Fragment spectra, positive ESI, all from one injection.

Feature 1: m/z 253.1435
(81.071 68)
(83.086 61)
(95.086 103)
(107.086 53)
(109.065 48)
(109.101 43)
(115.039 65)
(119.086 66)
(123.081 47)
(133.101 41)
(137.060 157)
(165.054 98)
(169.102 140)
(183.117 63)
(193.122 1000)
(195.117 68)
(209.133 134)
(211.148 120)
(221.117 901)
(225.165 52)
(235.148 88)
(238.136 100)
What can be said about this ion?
Ion C14H21O4+, likely [M+H]+ of C14H20O4; structure open. It comes off at 632 s.
Candidates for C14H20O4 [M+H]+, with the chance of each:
  COC(=O)CCC(=O)C1=C(C)C(=O)CCC1(C)C (in silico) 9%
  COC(=O)C1(C)CC2C(=O)CC1(C)C(=O)C2(C)C 7%
  not listed 84%
Peak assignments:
  81.071 C6H9+ (C8H12O4 lost)
  83.086 C6H11+ (C8H10O4 lost)
  95.086 C7H11+ (C7H10O4 lost)
  107.086 C8H11+ (C6H10O4 lost)
  109.065 C7H9O+ (C7H12O3 lost)
  109.101 C8H13+ (C6H8O4 lost)
  115.039 C5H7O3+ (C9H14O lost)
  119.086 C9H11+ (C5H10O4 lost)
  123.081 C8H11O+ (C6H10O3 lost)
  133.101 C10H13+ (C4H8O4 lost)
  137.060 C8H9O2+ (C6H12O2 lost)
  165.054 C9H9O3+ (C5H12O lost)
  169.102 C13H13+ (CH8O4 lost)
  193.122 C12H17O2+ (C2H4O2 lost)
  221.117 C13H17O3+ (CH4O lost)

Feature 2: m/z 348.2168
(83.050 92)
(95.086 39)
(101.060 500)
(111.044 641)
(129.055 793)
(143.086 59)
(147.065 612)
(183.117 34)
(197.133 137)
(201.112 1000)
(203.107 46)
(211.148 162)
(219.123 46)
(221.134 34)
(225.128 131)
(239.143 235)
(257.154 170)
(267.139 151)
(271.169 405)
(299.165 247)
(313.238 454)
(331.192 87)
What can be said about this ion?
Ion C20H30NO4+, likely [M+NH4]+ of C20H26O4; structure open. It comes off at 626 s.
Peak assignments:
  83.050 C5H7O+
  101.060 C5H9O2+
  111.044 C6H7O2+
  129.055 C6H9O3+
  143.086 C11H11+
  147.065 C6H11O4+
  197.133 C15H17+ (C5H13NO4 lost)
  201.112 C10H17O4+ (C10H13N lost)
  203.107 C13H15O2+ (C7H15NO2 lost)
  211.148 C16H19+ (C4H11NO4 lost)
  239.143 C17H19O+ (C3H11NO3 lost)
  257.154 C17H21O2+ (C3H9NO2 lost)
  267.139 C18H19O2+ (C2H11NO2 lost)
  271.169 C18H23O2+ (C2H7NO2 lost)
  299.165 C19H23O3+ (CH7NO lost)
  331.192 C20H27O4+ (NH3 lost)

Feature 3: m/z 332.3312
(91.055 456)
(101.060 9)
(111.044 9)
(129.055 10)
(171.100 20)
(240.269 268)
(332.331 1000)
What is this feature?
Benzyl-dimethyl-tetradecylammonium, CCCCCCCCCCCCCC[N+](C)(C)Cc1ccccc1 or a close isomer (C23H42N, [M]+). Likely class: Benzene and substituted derivatives. It comes off at 625 s.
Candidates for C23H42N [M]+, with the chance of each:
  Benzyl-dimethyl-tetradecylammonium, CCCCCCCCCCCCCC[N+](C)(C)Cc1ccccc1 96%
  not listed 4%
Peak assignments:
  91.055 C7H7+
  240.269 C16H34N+ (C7H8 lost)
  332.331 precursor

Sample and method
Source given for the study: environmental samples
Instrument: Q Exactive
Preparation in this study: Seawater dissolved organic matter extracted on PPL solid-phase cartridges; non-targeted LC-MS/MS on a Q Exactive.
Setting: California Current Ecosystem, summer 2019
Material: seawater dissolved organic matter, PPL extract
Extract: PPL solid-phase extraction
Title: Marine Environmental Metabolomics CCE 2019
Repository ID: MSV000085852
